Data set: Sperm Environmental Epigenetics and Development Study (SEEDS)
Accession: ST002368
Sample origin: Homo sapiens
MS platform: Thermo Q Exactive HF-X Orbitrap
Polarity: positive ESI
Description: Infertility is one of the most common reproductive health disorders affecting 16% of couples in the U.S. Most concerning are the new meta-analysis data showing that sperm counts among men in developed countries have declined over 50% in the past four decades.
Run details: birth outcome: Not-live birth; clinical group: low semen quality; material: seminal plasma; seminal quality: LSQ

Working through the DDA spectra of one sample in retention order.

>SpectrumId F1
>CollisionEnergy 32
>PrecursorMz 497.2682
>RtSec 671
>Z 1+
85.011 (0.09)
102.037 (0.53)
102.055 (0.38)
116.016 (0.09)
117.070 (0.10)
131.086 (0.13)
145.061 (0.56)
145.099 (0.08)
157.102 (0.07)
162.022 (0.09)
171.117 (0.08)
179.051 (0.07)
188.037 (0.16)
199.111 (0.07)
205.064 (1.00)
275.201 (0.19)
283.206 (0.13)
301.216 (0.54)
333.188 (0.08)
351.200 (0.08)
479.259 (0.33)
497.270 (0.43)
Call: The ion is C25H41N2O6S+. Confidence 0.94.
Peaks: 497.270 precursor; 479.259 C25H39N2O5S+ (H2O lost); 351.200 C20H31O3S+; 333.188 C20H29O2S+; 301.216 C20H29O2+; 283.206 C20H27O+; 275.201 C18H27O2+; 199.111 C14H15O+; 188.037 C7H10NO3S+; 171.117 C13H15+; 162.022 C5H8NO3S+; 157.102 C12H13+; 145.061 C5H9N2O3+; 131.086 C10H11+; 117.070 C9H9+; 116.016 C4H6NOS+; 102.055 C4H8NO2+; 102.037 C4H8NS+; 85.011 C4H5S+

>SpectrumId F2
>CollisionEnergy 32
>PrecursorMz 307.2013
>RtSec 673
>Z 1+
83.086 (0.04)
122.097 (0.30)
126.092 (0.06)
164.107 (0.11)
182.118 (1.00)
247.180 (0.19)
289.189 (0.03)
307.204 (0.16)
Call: Tentative composition C17H27N2O3+. Confidence 0.51.
Peaks: 307.204 precursor; 247.180 C15H23N2O+ (C2H4O2 lost); 182.118 C10H16NO2+; 164.107 C10H14NO+; 126.092 C7H12NO+; 122.097 C8H12N+

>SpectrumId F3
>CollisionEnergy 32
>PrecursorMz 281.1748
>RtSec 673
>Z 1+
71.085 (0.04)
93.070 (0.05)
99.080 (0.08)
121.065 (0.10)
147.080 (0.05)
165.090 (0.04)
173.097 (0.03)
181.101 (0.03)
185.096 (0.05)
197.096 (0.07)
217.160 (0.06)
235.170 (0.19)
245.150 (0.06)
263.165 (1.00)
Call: Ion C16H25O4+, likely [M+H]+ of C16H24O4; structure open. Confidence 0.92.
Peaks: 263.165 C16H23O3+ (H2O lost); 235.170 C15H23O2+ (CH2O2 lost); 217.160 C15H21O+ (CH2O2 + H2O lost); 197.096 C14H13O+ (C2H12O3 lost); 185.096 C13H13O+ (C3H12O3 lost); 147.080 C10H11O+; 121.065 C8H9O+; 99.080 C6H11O+; 93.070 C7H9+; 71.085 C5H11+

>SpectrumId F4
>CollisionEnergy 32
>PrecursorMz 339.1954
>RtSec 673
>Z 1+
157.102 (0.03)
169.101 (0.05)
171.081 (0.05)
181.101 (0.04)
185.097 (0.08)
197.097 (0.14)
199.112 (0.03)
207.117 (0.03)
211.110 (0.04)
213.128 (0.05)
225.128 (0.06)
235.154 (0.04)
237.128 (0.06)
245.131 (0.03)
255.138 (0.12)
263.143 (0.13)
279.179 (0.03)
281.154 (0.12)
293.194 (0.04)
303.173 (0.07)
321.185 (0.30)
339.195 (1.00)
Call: The ion is C22H27O3+. Confidence 0.99.
Peaks: 339.195 precursor; 321.185 C22H25O2+ (H2O lost); 303.173 C22H23O+ (2 H2O lost); 281.154 C19H21O2+ (C3H6O lost); 263.143 C19H19O+ (C3H8O2 lost); 255.138 C17H19O2+ (C5H8O lost); 237.128 C17H17O+; 225.128 C16H17O+; 213.128 C15H17O+; 207.117 C16H15+; 199.112 C14H15O+; 197.097 C14H13O+; 181.101 C14H13+; 171.081 C12H11O+; 169.101 C13H13+; 157.102 C12H13+

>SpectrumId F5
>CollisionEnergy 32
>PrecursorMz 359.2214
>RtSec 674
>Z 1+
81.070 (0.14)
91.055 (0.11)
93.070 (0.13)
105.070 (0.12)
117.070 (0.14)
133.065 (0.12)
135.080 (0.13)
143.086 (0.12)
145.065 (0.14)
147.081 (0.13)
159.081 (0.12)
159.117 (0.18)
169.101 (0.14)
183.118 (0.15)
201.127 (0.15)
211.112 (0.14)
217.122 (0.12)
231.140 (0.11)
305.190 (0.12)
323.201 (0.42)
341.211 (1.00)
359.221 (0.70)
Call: The ion is C22H31O4+. Confidence 1.00.
Peaks: 359.221 precursor; 341.211 C22H29O3+ (H2O lost); 323.201 C22H27O2+ (2 H2O lost); 305.190 C22H25O+ (3 H2O lost); 217.122 C14H17O2+; 211.112 C15H15O+; 201.127 C14H17O+; 183.118 C14H15+; 169.101 C13H13+; 159.117 C12H15+; 159.081 C11H11O+; 147.081 C10H11O+; 145.065 C10H9O+; 143.086 C11H11+; 135.080 C9H11O+; 133.065 C9H9O+; 117.070 C9H9+; 105.070 C8H9+; 93.070 C7H9+; 91.055 C7H7+; 81.070 C6H9+

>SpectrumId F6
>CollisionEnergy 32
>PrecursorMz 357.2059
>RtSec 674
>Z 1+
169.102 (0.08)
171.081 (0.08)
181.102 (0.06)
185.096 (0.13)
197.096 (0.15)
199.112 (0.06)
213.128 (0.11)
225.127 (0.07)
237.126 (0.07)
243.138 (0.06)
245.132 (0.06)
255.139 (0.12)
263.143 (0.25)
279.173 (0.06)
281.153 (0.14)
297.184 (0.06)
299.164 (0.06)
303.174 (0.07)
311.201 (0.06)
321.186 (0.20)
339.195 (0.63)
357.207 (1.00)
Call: The ion is C22H29O4+. Confidence 0.99.
Peaks: 357.207 precursor; 339.195 C22H27O3+ (H2O lost); 321.186 C22H25O2+ (2 H2O lost); 311.201 C21H27O2+ (CH2O2 lost); 303.174 C22H23O+ (3 H2O lost); 299.164 C19H23O3+ (C3H6O lost); 297.184 C20H25O2+ (C2H4O2 lost); 281.153 C19H21O2+ (C3H8O2 lost); 263.143 C19H19O+ (C3H10O3 lost); 255.139 C17H19O2+; 245.132 C19H17+; 243.138 C16H19O2+; 225.127 C16H17O+; 213.128 C15H17O+; 199.112 C14H15O+; 197.096 C14H13O+; 185.096 C13H13O+; 181.102 C14H13+; 171.081 C12H11O+; 169.102 C13H13+

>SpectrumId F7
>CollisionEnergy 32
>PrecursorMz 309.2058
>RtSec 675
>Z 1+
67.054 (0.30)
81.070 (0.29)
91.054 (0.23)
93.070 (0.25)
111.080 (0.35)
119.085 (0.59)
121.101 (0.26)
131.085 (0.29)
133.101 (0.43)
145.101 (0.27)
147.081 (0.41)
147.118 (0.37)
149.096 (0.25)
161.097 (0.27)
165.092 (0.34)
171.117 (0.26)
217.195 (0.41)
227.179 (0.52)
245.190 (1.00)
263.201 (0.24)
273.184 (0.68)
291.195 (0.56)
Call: The ion is C18H29O4+. Confidence 0.99.
Peaks: 291.195 C18H27O3+ (H2O lost); 273.184 C18H25O2+ (2 H2O lost); 263.201 C17H27O2+ (CH2O2 lost); 245.190 C17H25O+ (CH2O2 + H2O lost); 227.179 C17H23+ (CH6O4 lost); 217.195 C16H25+ (C2H4O4 lost); 165.092 C10H13O2+; 161.097 C11H13O+; 149.096 C10H13O+; 147.118 C11H15+; 147.081 C10H11O+; 145.101 C11H13+; 133.101 C10H13+; 131.085 C10H11+; 121.101 C9H13+; 119.085 C9H11+; 111.080 C7H11O+; 93.070 C7H9+; 91.054 C7H7+; 81.070 C6H9+; 67.054 C5H7+

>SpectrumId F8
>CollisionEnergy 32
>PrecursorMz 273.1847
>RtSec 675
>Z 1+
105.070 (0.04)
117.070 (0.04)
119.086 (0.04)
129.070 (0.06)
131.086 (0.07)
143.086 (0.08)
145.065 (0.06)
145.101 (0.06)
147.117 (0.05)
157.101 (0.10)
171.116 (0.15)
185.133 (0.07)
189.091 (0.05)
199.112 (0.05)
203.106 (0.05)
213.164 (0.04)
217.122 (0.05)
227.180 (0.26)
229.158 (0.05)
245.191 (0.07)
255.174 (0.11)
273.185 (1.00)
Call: The ion is C18H25O2+. Confidence 1.00.
Peaks: 273.185 precursor; 255.174 C18H23O+ (H2O lost); 229.158 C16H21O+ (C2H4O lost); 227.180 C17H23+ (CH2O2 lost); 217.122 C14H17O2+ (C4H8 lost); 213.164 C16H21+ (C2H4O2 lost); 203.106 C13H15O2+ (C5H10 lost); 199.112 C14H15O+ (C4H10O lost); 189.091 C12H13O2+ (C6H12 lost); 185.133 C14H17+ (C4H8O2 lost); 171.116 C13H15+; 157.101 C12H13+; 147.117 C11H15+; 145.101 C11H13+; 145.065 C10H9O+; 143.086 C11H11+; 131.086 C10H11+; 129.070 C10H9+; 119.086 C9H11+; 117.070 C9H9+; 105.070 C8H9+

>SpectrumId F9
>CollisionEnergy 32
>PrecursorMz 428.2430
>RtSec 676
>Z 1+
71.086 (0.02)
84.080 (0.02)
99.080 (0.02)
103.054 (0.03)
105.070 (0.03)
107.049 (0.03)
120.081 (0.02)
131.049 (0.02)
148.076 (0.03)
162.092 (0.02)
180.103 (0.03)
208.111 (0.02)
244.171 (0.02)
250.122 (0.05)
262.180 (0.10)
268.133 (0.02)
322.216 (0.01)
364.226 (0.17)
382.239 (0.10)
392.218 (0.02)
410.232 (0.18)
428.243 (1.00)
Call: The ion is C25H34NO5+. Confidence 0.99.
Peaks: 428.243 precursor; 410.232 C25H32NO4+ (H2O lost); 382.239 C24H32NO3+ (CH2O2 lost); 364.226 C21H32O5+•; 322.216 C22H28NO+; 268.133 C17H18NO2+; 262.180 C16H24NO2+; 250.122 C17H16NO+; 244.171 C16H22NO+; 180.103 C10H14NO2+; 162.092 C10H12NO+; 148.076 C9H10NO+; 131.049 C9H7O+; 120.081 C8H10N+; 107.049 C7H7O+; 105.070 C8H9+; 103.054 C8H7+; 99.080 C6H11O+; 84.080 C5H10N+; 71.086 C5H11+

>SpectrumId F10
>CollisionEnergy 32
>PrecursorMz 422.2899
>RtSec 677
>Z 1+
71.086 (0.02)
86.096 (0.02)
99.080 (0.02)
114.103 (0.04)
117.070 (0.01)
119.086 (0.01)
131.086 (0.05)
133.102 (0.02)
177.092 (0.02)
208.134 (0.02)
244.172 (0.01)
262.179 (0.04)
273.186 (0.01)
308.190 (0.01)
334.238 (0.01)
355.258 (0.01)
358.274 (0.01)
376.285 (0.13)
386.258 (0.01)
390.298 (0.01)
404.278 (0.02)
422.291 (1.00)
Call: Ion C24H40NO5+, likely [M+H]+ of C24H39NO5; structure open. Confidence 0.80.
Peaks: 422.291 precursor; 376.285 C23H38NO3+ (CH2O2 lost); 358.274 C23H36NO2+ (CH2O2 + H2O lost); 334.238 C20H32NO3+ (C4H8O2 lost); 273.186 C18H25O2+; 262.179 C16H24NO2+; 208.134 C12H18NO2+; 133.102 C10H13+; 131.086 C10H11+; 119.086 C9H11+; 117.070 C9H9+; 99.080 C6H11O+; 86.096 C5H12N+; 71.086 C5H11+

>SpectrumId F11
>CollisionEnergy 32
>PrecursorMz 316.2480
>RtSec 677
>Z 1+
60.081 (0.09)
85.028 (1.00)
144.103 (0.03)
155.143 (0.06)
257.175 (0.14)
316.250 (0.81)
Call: Lipid CAR 10:0 (C17H33NO4, [M+H]+), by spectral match.
Peaks: 316.250 precursor; 257.175 C14H25O4+ (C3H9N lost); 155.143 C10H19O+; 144.103 C7H14NO2+; 85.028 C4H5O2+; 60.081 C3H10N+

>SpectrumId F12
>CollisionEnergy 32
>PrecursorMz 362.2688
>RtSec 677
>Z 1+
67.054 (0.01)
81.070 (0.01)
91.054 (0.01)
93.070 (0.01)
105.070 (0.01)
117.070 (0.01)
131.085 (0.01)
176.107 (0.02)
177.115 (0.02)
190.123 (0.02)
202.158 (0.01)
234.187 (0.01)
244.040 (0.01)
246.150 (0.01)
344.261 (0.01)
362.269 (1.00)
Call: Tentative composition C22H36NO3+. Confidence 0.78.
Peaks: 362.269 precursor; 246.150 C15H20NO2+; 190.123 C12H16NO+; 176.107 C11H14NO+; 131.085 C10H11+; 117.070 C9H9+; 105.070 C8H9+; 93.070 C7H9+; 91.054 C7H7+; 81.070 C6H9+; 67.054 C5H7+

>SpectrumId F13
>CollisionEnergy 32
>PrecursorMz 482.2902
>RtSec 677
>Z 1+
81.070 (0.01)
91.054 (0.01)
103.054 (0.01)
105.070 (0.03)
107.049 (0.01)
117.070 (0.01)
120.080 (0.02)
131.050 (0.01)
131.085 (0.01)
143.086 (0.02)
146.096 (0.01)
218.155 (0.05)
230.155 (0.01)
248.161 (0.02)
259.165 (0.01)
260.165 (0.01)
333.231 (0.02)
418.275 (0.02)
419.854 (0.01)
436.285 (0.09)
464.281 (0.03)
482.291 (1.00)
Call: The ion is C29H40NO5+. Confidence 1.00.
Peaks: 482.291 precursor; 464.281 C29H38NO4+ (H2O lost); 436.285 C28H38NO3+ (CH2O2 lost); 418.275 C28H36NO2+ (CH2O2 + H2O lost); 333.231 C20H31NO3+•; 260.165 C16H22NO2+; 230.155 C15H20NO+; 218.155 C14H20NO+; 146.096 C10H12N+; 143.086 C11H11+; 131.085 C10H11+; 131.050 C9H7O+; 120.080 C8H10N+; 117.070 C9H9+; 107.049 C7H7O+; 105.070 C8H9+; 103.054 C8H7+; 91.054 C7H7+; 81.070 C6H9+

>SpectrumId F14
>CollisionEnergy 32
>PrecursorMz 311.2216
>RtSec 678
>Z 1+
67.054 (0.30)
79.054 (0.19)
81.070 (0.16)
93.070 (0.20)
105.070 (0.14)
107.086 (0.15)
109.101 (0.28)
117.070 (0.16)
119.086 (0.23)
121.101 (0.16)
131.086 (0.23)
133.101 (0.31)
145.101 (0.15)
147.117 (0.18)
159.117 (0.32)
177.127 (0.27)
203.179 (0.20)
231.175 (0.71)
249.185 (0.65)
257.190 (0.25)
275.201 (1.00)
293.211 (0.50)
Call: The ion is C18H31O4+. Confidence 1.00.
Peaks: 293.211 C18H29O3+ (H2O lost); 275.201 C18H27O2+ (2 H2O lost); 257.190 C18H25O+ (3 H2O lost); 249.185 C16H25O2+ (C2H6O2 lost); 231.175 C16H23O+ (C2H8O3 lost); 203.179 C15H23+; 177.127 C12H17O+; 159.117 C12H15+; 147.117 C11H15+; 145.101 C11H13+; 133.101 C10H13+; 131.086 C10H11+; 121.101 C9H13+; 119.086 C9H11+; 117.070 C9H9+; 109.101 C8H13+; 107.086 C8H11+; 105.070 C8H9+; 93.070 C7H9+; 81.070 C6H9+; 79.054 C6H7+; 67.054 C5H7+

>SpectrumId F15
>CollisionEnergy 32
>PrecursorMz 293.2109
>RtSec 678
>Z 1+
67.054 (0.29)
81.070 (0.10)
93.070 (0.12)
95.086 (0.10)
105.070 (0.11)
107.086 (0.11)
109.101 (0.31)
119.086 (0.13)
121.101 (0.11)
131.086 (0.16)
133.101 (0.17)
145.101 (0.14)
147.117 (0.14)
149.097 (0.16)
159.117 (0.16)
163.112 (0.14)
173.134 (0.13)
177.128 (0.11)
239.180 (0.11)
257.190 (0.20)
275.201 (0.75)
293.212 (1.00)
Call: The ion is C18H29O3+. Confidence 0.99.
Peaks: 293.212 precursor; 275.201 C18H27O2+ (H2O lost); 257.190 C18H25O+ (2 H2O lost); 239.180 C18H23+ (3 H2O lost); 177.128 C12H17O+; 173.134 C13H17+; 163.112 C11H15O+; 159.117 C12H15+; 149.097 C10H13O+; 147.117 C11H15+; 145.101 C11H13+; 133.101 C10H13+; 131.086 C10H11+; 121.101 C9H13+; 119.086 C9H11+; 109.101 C8H13+; 107.086 C8H11+; 105.070 C8H9+; 95.086 C7H11+; 93.070 C7H9+; 81.070 C6H9+; 67.054 C5H7+

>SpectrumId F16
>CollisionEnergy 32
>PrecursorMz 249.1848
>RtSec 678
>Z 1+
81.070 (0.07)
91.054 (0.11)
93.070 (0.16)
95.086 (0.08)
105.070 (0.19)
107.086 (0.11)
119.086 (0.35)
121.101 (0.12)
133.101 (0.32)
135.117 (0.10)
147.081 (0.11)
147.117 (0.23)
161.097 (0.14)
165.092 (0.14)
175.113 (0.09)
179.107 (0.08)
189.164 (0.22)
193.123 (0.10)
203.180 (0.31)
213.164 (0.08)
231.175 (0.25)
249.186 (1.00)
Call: The ion is C16H25O2+. Possibly formed in the source. Confidence 1.00.
Peaks: 249.186 precursor; 231.175 C16H23O+ (H2O lost); 213.164 C16H21+ (2 H2O lost); 203.180 C15H23+ (CH2O2 lost); 193.123 C12H17O2+ (C4H8 lost); 189.164 C14H21+ (C2H4O2 lost); 179.107 C11H15O2+ (C5H10 lost); 175.113 C12H15O+ (C4H10O lost); 165.092 C10H13O2+ (C6H12 lost); 161.097 C11H13O+ (C5H12O lost); 147.117 C11H15+; 147.081 C10H11O+; 135.117 C10H15+; 133.101 C10H13+; 121.101 C9H13+; 119.086 C9H11+; 107.086 C8H11+; 105.070 C8H9+; 95.086 C7H11+; 93.070 C7H9+; 91.054 C7H7+; 81.070 C6H9+

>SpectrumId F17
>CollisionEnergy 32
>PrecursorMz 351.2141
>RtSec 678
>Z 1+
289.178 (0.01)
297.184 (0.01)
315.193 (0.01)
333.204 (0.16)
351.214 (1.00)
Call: The ion is C18H32NaO5+. Confidence 0.97.
Peaks: 351.214 precursor; 333.204 C18H30NaO4+ (H2O lost); 289.178 C16H26NaO3+ (C2H6O2 lost)

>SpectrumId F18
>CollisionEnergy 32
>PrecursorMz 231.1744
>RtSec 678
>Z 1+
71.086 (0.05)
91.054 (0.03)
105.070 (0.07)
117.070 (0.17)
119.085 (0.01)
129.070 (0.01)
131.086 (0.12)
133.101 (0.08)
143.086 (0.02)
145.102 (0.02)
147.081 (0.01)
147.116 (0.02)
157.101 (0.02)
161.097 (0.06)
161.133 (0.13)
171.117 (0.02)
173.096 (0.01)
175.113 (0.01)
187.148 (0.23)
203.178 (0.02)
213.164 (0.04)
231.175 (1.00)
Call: The ion is C16H23O+. Confidence 1.00.
Peaks: 231.175 precursor; 213.164 C16H21+ (H2O lost); 187.148 C14H19+ (C2H4O lost); 175.113 C12H15O+ (C4H8 lost); 173.096 C12H13O+ (C4H10 lost); 171.117 C13H15+ (C3H8O lost); 161.133 C12H17+ (C4H6O lost); 161.097 C11H13O+ (C5H10 lost); 157.101 C12H13+ (C4H10O lost); 147.116 C11H15+ (C5H8O lost); 147.081 C10H11O+ (C6H12 lost); 145.102 C11H13+ (C5H10O lost); 143.086 C11H11+ (C5H12O lost); 133.101 C10H13+ (C6H10O lost); 131.086 C10H11+; 129.070 C10H9+; 119.085 C9H11+; 117.070 C9H9+; 105.070 C8H9+; 91.054 C7H7+; 71.086 C5H11+

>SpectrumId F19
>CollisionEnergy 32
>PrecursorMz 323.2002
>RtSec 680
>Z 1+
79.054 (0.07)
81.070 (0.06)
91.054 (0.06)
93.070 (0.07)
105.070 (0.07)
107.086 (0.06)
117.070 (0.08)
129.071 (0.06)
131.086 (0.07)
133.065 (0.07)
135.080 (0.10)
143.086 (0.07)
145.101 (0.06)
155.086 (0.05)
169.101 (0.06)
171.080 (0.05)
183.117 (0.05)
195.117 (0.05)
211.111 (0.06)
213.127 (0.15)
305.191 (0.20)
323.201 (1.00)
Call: The ion is C22H27O2+. Confidence 0.99.
Peaks: 323.201 precursor; 305.191 C22H25O+ (H2O lost); 213.127 C15H17O+; 211.111 C15H15O+; 195.117 C15H15+; 183.117 C14H15+; 171.080 C12H11O+; 169.101 C13H13+; 155.086 C12H11+; 145.101 C11H13+; 143.086 C11H11+; 135.080 C9H11O+; 133.065 C9H9O+; 131.086 C10H11+; 129.071 C10H9+; 117.070 C9H9+; 107.086 C8H11+; 105.070 C8H9+; 93.070 C7H9+; 91.054 C7H7+; 81.070 C6H9+; 79.054 C6H7+

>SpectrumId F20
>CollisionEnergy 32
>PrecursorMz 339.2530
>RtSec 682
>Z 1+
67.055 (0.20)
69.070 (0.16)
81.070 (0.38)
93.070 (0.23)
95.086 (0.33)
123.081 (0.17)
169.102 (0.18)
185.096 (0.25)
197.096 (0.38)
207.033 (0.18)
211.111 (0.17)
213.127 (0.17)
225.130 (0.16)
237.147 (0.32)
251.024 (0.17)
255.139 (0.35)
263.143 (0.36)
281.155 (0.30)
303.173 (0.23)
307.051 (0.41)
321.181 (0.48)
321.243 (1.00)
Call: The ion is C20H35O4+. Confidence 0.98.
Peaks: 321.243 C20H33O3+ (H2O lost); 185.096 C13H13O+; 169.102 C13H13+; 123.081 C8H11O+; 95.086 C7H11+; 93.070 C7H9+; 81.070 C6H9+; 69.070 C5H9+; 67.055 C5H7+

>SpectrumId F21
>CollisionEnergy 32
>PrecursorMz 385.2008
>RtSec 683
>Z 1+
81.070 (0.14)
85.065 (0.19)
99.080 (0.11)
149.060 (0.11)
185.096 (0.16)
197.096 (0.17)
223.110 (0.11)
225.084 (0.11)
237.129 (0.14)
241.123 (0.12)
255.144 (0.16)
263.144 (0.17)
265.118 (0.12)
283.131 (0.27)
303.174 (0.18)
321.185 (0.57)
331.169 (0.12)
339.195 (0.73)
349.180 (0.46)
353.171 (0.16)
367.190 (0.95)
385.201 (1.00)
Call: The ion is C23H29O5+. Confidence 0.99.
Peaks: 385.201 precursor; 367.190 C23H27O4+ (H2O lost); 349.180 C23H25O3+ (2 H2O lost); 339.195 C22H27O3+ (CH2O2 lost); 331.169 C23H23O2+ (3 H2O lost); 321.185 C22H25O2+ (CH2O2 + H2O lost); 303.174 C22H23O+ (CH6O4 lost); 263.144 C19H19O+; 241.123 C16H17O2+; 197.096 C14H13O+; 185.096 C13H13O+; 149.060 C9H9O2+; 99.080 C6H11O+; 85.065 C5H9O+; 81.070 C6H9+

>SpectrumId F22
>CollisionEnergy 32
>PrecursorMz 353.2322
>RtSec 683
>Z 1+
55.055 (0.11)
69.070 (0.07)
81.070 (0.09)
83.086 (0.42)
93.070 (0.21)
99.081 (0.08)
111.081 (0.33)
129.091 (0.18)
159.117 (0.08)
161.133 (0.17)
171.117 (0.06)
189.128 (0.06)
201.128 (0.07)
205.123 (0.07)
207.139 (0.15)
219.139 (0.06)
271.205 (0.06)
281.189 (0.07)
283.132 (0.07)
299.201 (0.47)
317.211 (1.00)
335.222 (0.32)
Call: The ion is C20H33O5+. Confidence 0.99.
Peaks: 335.222 C20H31O4+ (H2O lost); 317.211 C20H29O3+ (2 H2O lost); 299.201 C20H27O2+ (3 H2O lost); 271.205 C19H27O+ (CH6O4 lost); 219.139 C14H19O2+; 207.139 C13H19O2+; 205.123 C13H17O2+; 189.128 C13H17O+; 171.117 C13H15+; 161.133 C12H17+; 159.117 C12H15+; 129.091 C7H13O2+; 111.081 C7H11O+; 99.081 C6H11O+; 93.070 C7H9+; 83.086 C6H11+; 81.070 C6H9+; 69.070 C5H9+; 55.055 C4H7+

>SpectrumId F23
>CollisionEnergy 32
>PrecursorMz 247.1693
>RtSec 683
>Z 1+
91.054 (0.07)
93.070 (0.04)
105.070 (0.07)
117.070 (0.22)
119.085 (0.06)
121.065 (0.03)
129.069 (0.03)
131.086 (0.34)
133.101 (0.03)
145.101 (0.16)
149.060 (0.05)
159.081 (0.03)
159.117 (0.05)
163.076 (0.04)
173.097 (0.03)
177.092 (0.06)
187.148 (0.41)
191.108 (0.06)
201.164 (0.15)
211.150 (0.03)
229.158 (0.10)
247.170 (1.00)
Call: The ion is C16H23O2+. Confidence 1.00.
Peaks: 247.170 precursor; 229.158 C16H21O+ (H2O lost); 201.164 C15H21+ (CH2O2 lost); 187.148 C14H19+ (C2H4O2 lost); 177.092 C11H13O2+ (C5H10 lost); 173.097 C12H13O+ (C4H10O lost); 163.076 C10H11O2+ (C6H12 lost); 159.117 C12H15+ (C4H8O2 lost); 159.081 C11H11O+ (C5H12O lost); 149.060 C9H9O2+ (C7H14 lost); 145.101 C11H13+; 133.101 C10H13+; 131.086 C10H11+; 129.069 C10H9+; 121.065 C8H9O+; 119.085 C9H11+; 117.070 C9H9+; 105.070 C8H9+; 93.070 C7H9+; 91.054 C7H7+

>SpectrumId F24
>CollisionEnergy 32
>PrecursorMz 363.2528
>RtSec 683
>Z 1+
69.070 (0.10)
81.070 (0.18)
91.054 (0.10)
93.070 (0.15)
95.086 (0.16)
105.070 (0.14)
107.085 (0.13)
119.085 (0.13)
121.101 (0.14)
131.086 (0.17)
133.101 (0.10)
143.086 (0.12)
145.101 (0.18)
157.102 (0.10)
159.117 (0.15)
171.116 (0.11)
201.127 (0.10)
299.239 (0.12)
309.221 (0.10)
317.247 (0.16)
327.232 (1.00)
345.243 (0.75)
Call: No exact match. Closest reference: cholic acid, CC(CCC(=O)O)C1CCC2C3C(O)CC4CC(O)CCC4(C)C3CC(O)C12C ([M+H-H2O]+ 391.2843), shifted by -28.0313 (-C2H4). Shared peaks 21, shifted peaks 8. That gives C22H35O4+. The formula is firmer than the structure.
Peaks: 345.243 C22H33O3+ (H2O lost); 327.232 C22H31O2+ (2 H2O lost); 309.221 C22H29O+ (3 H2O lost); 171.116 C13H15+; 159.117 C12H15+; 157.102 C12H13+; 145.101 C11H13+; 143.086 C11H11+; 133.101 C10H13+; 131.086 C10H11+; 121.101 C9H13+; 119.085 C9H11+; 107.085 C8H11+; 105.070 C8H9+; 95.086 C7H11+; 93.070 C7H9+; 91.054 C7H7+; 81.070 C6H9+; 69.070 C5H9+

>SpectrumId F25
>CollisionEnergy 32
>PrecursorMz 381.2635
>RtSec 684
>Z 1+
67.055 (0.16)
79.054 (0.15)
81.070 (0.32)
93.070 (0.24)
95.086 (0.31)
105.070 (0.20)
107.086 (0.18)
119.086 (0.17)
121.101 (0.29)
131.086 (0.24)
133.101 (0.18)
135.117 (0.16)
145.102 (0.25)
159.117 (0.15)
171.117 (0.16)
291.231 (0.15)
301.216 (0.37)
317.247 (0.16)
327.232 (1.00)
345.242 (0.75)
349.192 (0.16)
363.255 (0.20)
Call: The ion is C22H37O5+. Confidence 1.00.
Peaks: 345.242 C22H33O3+ (2 H2O lost); 327.232 C22H31O2+ (3 H2O lost); 317.247 C21H33O2+ (CH2O2 + H2O lost); 301.216 C20H29O2+ (C2H8O3 lost); 291.231 C19H31O2+ (C3H6O3 lost); 171.117 C13H15+; 159.117 C12H15+; 145.102 C11H13+; 135.117 C10H15+; 133.101 C10H13+; 131.086 C10H11+; 121.101 C9H13+; 119.086 C9H11+; 107.086 C8H11+; 105.070 C8H9+; 95.086 C7H11+; 93.070 C7H9+; 81.070 C6H9+; 79.054 C6H7+; 67.055 C5H7+
